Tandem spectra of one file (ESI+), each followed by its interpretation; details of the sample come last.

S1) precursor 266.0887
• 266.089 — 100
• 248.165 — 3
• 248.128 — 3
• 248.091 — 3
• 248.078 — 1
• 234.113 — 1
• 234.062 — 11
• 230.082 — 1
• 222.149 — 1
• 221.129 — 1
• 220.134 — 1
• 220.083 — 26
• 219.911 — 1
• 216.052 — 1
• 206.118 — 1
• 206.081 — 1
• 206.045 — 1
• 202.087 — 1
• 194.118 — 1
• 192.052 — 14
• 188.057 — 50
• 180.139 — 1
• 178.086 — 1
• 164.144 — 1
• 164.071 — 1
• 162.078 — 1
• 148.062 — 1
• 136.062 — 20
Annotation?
Likely formula C10H11N5O4 ([M+H]+, ion C10H12N5O4+). Class: Carboxylic acids and derivatives. Eluted at 114 s.
Possible structures for C10H11N5O4 [M+H]+ (probability): COC(=O)CC(Nc1ncnc2nc[nH]c12)C(=O)O (in silico) 0.10; 2-(7H-purin-6-ylamino)pentanedioic acid, O=C(O)CCC(Nc1ncnc2nc[nH]c12)C(=O)O 0.04; something else 0.86
Assigned peaks: 266.089 C10H12N5O4+ (precursor); 234.062 C9H8N5O3+; 220.083 C9H10N5O2+; 192.052 C7H6N5O2+; 188.057 C8H6N5O+; 136.062 C5H6N5+

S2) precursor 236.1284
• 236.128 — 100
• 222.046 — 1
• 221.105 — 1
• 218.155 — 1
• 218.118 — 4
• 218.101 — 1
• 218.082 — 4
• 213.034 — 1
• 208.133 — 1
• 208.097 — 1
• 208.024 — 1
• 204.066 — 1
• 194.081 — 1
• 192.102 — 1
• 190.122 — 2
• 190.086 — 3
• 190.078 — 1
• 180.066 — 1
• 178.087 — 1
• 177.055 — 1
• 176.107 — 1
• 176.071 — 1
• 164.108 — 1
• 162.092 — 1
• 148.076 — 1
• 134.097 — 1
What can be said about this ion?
The ion is C13H18NO3+. Eluted at 111 s.
Assigned peaks: 236.128 C13H18NO3+ (precursor); 221.105 C12H15NO3+•; 218.118 C13H16NO2+; 208.133 C12H18NO2+; 208.097 C11H14NO3+; 194.081 C10H12NO3+; 192.102 C11H14NO2+; 190.122 C12H16NO+; 190.086 C11H12NO2+; 180.066 C9H10NO3+; 178.087 C10H12NO2+; 177.055 C10H9O3+; 176.107 C11H14NO+; 176.071 C10H10NO2+; 164.108 C10H14NO+; 162.092 C10H12NO+; 148.076 C9H10NO+; 134.097 C9H12N+

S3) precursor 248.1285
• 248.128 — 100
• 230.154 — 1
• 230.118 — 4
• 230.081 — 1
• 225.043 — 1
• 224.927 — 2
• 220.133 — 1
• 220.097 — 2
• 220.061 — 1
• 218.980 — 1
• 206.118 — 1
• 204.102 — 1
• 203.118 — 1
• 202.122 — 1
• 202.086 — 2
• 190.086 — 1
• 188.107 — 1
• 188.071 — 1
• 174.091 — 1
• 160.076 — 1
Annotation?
The ion is C14H18NO3+. Eluted at 106 s.
Assigned peaks: 248.128 C14H18NO3+ (precursor); 230.118 C14H16NO2+; 220.133 C13H18NO2+; 220.097 C12H14NO3+; 206.118 C12H16NO2+; 204.102 C12H14NO2+; 202.122 C13H16NO+; 202.086 C12H12NO2+; 190.086 C11H12NO2+; 188.107 C12H14NO+; 188.071 C11H10NO2+; 174.091 C11H12NO+; 160.076 C10H10NO+

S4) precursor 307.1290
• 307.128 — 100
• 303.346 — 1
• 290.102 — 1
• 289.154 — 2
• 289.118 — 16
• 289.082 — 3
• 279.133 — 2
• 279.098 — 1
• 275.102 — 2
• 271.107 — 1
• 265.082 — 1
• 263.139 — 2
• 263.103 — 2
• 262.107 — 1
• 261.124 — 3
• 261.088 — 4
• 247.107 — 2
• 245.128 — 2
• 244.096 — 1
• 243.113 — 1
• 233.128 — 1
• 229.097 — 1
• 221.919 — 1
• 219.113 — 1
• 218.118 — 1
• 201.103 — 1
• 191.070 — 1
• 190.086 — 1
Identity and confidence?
The ion is C15H19N2O5+. Eluted at 108 s.
Assigned peaks: 307.128 C15H19N2O5+ (precursor); 290.102 C15H16NO5+; 289.118 C15H17N2O4+; 279.098 C13H15N2O5+; 265.082 C12H13N2O5+; 263.103 C13H15N2O4+; 261.124 C14H17N2O3+; 261.088 C13H13N2O4+; 247.107 C13H15N2O3+; 243.113 C14H15N2O2+; 219.113 C12H15N2O2+; 218.118 C13H16NO2+; 201.103 C12H13N2O+; 191.070 C11H11O3+; 190.086 C11H12NO2+

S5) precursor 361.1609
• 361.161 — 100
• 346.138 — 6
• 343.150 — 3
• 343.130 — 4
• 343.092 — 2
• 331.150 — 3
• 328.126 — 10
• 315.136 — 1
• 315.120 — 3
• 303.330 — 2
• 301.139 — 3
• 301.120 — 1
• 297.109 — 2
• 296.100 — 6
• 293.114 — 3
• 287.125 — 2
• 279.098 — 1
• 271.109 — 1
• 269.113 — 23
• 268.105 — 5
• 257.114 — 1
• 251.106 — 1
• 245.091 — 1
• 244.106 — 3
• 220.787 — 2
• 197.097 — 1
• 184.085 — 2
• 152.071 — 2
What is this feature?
Likely formula C15H24N2O8 ([M+H]+, ion C15H25N2O8+). Class: Carboxylic acids and derivatives. Eluted at 114 s.
Assigned peaks: 361.161 C15H25N2O8+ (precursor); 346.138 C14H22N2O8+•; 343.150 C15H23N2O7+; 331.150 C14H23N2O7+; 315.120 C13H19N2O7+; 297.109 C13H17N2O6+; 293.114 C14H17N2O5+; 287.125 C12H19N2O6+; 279.098 C13H15N2O5+; 271.109 C15H15N2O3+; 269.113 C12H17N2O5+; 268.105 C12H16N2O5+•; 257.114 C11H17N2O5+; 244.106 C10H16N2O5+•; 197.097 C14H13O+; 184.085 C8H12N2O3+•; 152.071 C8H10NO2+

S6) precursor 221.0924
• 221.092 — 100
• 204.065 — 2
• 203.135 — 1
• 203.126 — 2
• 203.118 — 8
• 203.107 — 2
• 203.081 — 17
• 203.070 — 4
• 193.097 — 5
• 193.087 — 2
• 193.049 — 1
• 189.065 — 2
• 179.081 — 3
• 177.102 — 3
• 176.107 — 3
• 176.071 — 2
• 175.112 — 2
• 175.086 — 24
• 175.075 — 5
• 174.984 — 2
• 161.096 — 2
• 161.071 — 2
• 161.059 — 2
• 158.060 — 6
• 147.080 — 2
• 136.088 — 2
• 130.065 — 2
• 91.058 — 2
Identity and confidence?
Likely formula C11H12N2O3 ([M+H]+, ion C11H13N2O3+). Eluted at 105 s.
Assigned peaks: 221.092 C11H13N2O3+ (precursor); 203.081 C11H11N2O2+; 193.097 C10H13N2O2+; 177.102 C10H13N2O+; 176.071 C10H10NO2+; 175.086 C10H11N2O+; 161.071 C9H9N2O+; 161.059 C10H9O2+; 158.060 C10H8NO+; 147.080 C10H11O+; 130.065 C9H8N+

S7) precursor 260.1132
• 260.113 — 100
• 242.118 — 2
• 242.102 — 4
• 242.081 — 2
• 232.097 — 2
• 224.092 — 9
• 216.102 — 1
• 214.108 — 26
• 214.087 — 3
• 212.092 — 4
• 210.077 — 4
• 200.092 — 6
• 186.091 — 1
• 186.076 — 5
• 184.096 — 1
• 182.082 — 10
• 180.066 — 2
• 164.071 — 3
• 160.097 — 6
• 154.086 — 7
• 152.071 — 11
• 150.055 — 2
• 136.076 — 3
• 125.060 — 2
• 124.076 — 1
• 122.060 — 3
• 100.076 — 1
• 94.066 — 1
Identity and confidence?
Likely formula C11H17NO6 ([M+H]+, ion C11H18NO6+). Class: Carboxylic acids and derivatives. Eluted at 110 s.
Assigned peaks: 260.113 C11H18NO6+ (precursor); 242.102 C11H16NO5+; 224.092 C11H14NO4+; 214.108 C10H16NO4+; 212.092 C10H14NO4+; 210.077 C10H12NO4+; 200.092 C9H14NO4+; 186.076 C8H12NO4+; 182.082 C9H12NO3+; 180.066 C9H10NO3+; 164.071 C9H10NO2+; 160.097 C7H14NO3+; 154.086 C8H12NO2+; 152.071 C8H10NO2+; 150.055 C8H8NO2+; 136.076 C8H10NO+; 125.060 C7H9O2+; 124.076 C7H10NO+; 122.060 C7H8NO+; 100.076 C5H10NO+; 94.066 C6H8N+

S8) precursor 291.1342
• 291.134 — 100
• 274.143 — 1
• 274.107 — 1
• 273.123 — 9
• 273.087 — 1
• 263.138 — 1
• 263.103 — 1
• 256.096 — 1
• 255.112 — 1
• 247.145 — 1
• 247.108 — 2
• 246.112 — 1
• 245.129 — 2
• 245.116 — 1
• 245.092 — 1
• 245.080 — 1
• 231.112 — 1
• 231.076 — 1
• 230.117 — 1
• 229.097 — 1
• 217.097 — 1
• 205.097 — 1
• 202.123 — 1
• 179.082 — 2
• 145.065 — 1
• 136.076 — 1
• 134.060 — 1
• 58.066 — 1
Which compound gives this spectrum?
The ion is C15H19N2O4+. Eluted at 111 s.
Possible structures for C15H18N2O4 [M+H]+ (probability): bis(prop-2-enyl) 4,4-dicyanoheptanedioate, C=CCOC(=O)CCC(C#N)(C#N)CCC(=O)OCC=C 0.06; Cn1c(CCCO)c(CO)c2c1C(=O)C=C(N1CC1)C2=O 0.05; something else 0.89
Assigned peaks: 291.134 C15H19N2O4+ (precursor); 274.107 C15H16NO4+; 273.123 C15H17N2O3+; 263.103 C13H15N2O4+; 247.145 C14H19N2O2+; 247.108 C13H15N2O3+; 245.129 C14H17N2O2+; 245.092 C13H13N2O3+; 231.076 C12H11N2O3+; 230.117 C14H16NO2+; 229.097 C13H13N2O2+; 217.097 C12H13N2O2+; 205.097 C11H13N2O2+; 202.123 C13H16NO+; 179.082 C9H11N2O2+; 145.065 C10H9O+; 136.076 C8H10NO+; 134.060 C8H8NO+; 58.066 C3H8N+

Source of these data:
Listed for the study as a whole: Synechococcus, environmental samples
Acquired on: Orbitrap QExactive HF
Preparation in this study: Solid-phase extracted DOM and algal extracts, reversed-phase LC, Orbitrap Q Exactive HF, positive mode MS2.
Run details: material: mixture of algal extract and marine DOM
Dataset: DOM Interlab-LCMS 2021 - lab15
Tags: DOM, Interlab Study
MassIVE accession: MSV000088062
